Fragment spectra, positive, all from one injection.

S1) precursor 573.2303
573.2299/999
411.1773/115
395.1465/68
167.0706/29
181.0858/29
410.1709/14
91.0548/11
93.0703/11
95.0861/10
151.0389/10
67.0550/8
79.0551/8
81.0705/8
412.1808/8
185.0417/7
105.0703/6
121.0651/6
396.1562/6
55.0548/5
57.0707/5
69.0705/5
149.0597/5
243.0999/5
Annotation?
C28H38NaO11+; most likely C28H38O11 as [M+Na]+. No structure assigned. CE 27.5.
Peaks:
  m/z 573.2299 precursor
  m/z 411.1773 C22H28NaO6+
  m/z 410.1709 C22H27NaO6+•
  m/z 395.1465 C21H24NaO6+
  m/z 243.0999 C13H16NaO3+
  m/z 185.0417 C6H10NaO5+
  m/z 181.0858 C10H13O3+
  m/z 167.0706 C9H11O3+
  m/z 151.0389 C8H7O3+
  m/z 149.0597 C9H9O2+
  m/z 121.0651 C8H9O+
  m/z 105.0703 C8H9+
  m/z 95.0861 C7H11+
  m/z 93.0703 C7H9+
  m/z 91.0548 C7H7+
  m/z 81.0705 C6H9+
  m/z 79.0551 C6H7+
  m/z 69.0705 C5H9+
  m/z 67.0550 C5H7+
  m/z 57.0707 C4H9+
  m/z 55.0548 C4H7+

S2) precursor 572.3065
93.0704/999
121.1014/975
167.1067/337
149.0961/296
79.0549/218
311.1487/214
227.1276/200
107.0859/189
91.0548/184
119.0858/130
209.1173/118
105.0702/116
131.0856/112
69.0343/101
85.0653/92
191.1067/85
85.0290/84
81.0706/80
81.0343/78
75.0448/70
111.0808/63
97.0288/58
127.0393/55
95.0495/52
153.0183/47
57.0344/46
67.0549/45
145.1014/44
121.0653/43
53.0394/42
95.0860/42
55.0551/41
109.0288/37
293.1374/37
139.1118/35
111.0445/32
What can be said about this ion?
C28H46NO11+; most likely C28H42O11 as [M+NH4]+. No structure assigned. CE 27.5.
Peaks:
  m/z 311.1487 C16H23O6+
  m/z 227.1276 C12H19O4+
  m/z 209.1173 C12H17O3+
  m/z 191.1067 C12H15O2+
  m/z 167.1067 C10H15O2+
  m/z 153.0183 C7H5O4+
  m/z 149.0961 C10H13O+
  m/z 145.1014 C11H13+
  m/z 131.0856 C10H11+
  m/z 127.0393 C6H7O3+
  m/z 121.1014 C9H13+
  m/z 121.0653 C8H9O+
  m/z 119.0858 C9H11+
  m/z 111.0808 C7H11O+
  m/z 107.0859 C8H11+
  m/z 105.0702 C8H9+
  m/z 97.0288 C5H5O2+
  m/z 95.0860 C7H11+
  m/z 95.0495 C6H7O+
  m/z 93.0704 C7H9+
  m/z 91.0548 C7H7+
  m/z 85.0653 C5H9O+
  m/z 85.0290 C4H5O2+
  m/z 81.0706 C6H9+
  m/z 81.0343 C5H5O+
  m/z 79.0549 C6H7+
  m/z 75.0448 C3H7O2+
  m/z 69.0343 C4H5O+
  m/z 67.0549 C5H7+
  m/z 57.0344 C3H5O+
  m/z 55.0551 C4H7+
  m/z 53.0394 C4H5+

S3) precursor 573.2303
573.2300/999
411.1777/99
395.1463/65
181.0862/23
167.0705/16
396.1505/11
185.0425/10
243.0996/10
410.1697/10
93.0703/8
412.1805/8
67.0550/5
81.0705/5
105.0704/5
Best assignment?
C28H38NaO11+; most likely C28H38O11 as [M+Na]+. No structure assigned. CE 27.5.
Peaks:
  m/z 573.2300 precursor
  m/z 411.1777 C22H28NaO6+
  m/z 410.1697 C22H27NaO6+•
  m/z 395.1463 C21H24NaO6+
  m/z 243.0996 C13H16NaO3+
  m/z 185.0425 C6H10NaO5+
  m/z 181.0862 C10H13O3+
  m/z 167.0705 C9H11O3+
  m/z 105.0704 C8H9+
  m/z 93.0703 C7H9+
  m/z 81.0705 C6H9+
  m/z 67.0550 C5H7+

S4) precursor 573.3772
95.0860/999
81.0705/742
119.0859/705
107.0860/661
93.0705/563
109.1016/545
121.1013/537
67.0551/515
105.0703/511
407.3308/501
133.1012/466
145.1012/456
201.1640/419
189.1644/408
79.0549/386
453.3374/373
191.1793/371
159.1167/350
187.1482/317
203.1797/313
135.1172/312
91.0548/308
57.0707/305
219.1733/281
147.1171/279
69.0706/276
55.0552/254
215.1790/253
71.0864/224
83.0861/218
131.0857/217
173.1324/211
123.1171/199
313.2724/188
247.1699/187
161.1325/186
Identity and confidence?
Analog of carbenoxolone (CC1(C(=O)O)CCC2(C)CCC3(C)C(=CC(=O)C4C5(C)CCC(OC(=O)CCC(=O)O)C(C)(C)C5CCC43C)C2C1); mass difference +2.0157, +H2. Formula C34H52O7, [M+H]+. The scaffold is a hypothesis. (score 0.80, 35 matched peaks). CE 27.5.
Peaks:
  m/z 453.3374 C30H45O3+
  m/z 407.3308 C29H43O+
  m/z 201.1640 C15H21+
  m/z 191.1793 C14H23+
  m/z 189.1644 C14H21+
  m/z 187.1482 C14H19+
  m/z 173.1324 C13H17+
  m/z 161.1325 C12H17+
  m/z 159.1167 C12H15+
  m/z 147.1171 C11H15+
  m/z 145.1012 C11H13+
  m/z 135.1172 C10H15+
  m/z 133.1012 C10H13+
  m/z 131.0857 C10H11+
  m/z 123.1171 C9H15+
  m/z 121.1013 C9H13+
  m/z 119.0859 C9H11+
  m/z 109.1016 C8H13+
  m/z 107.0860 C8H11+
  m/z 105.0703 C8H9+
  m/z 95.0860 C7H11+
  m/z 93.0705 C7H9+
  m/z 91.0548 C7H7+
  m/z 83.0861 C6H11+
  m/z 81.0705 C6H9+
  m/z 79.0549 C6H7+
  m/z 71.0864 C5H11+
  m/z 69.0706 C5H9+
  m/z 67.0551 C5H7+
  m/z 57.0707 C4H9+
  m/z 55.0552 C4H7+

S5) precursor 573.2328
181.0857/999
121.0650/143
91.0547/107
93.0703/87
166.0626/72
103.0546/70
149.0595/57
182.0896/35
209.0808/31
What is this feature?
Tentative composition C30H37O11+. CE 27.5.
Peaks:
  m/z 181.0857 C10H13O3+
  m/z 149.0595 C9H9O2+
  m/z 121.0650 C8H9O+
  m/z 103.0546 C8H7+
  m/z 93.0703 C7H9+
  m/z 91.0547 C7H7+

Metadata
Species named by the depositors: Callistemon rigidus
MS platform: Q Exactive
Project: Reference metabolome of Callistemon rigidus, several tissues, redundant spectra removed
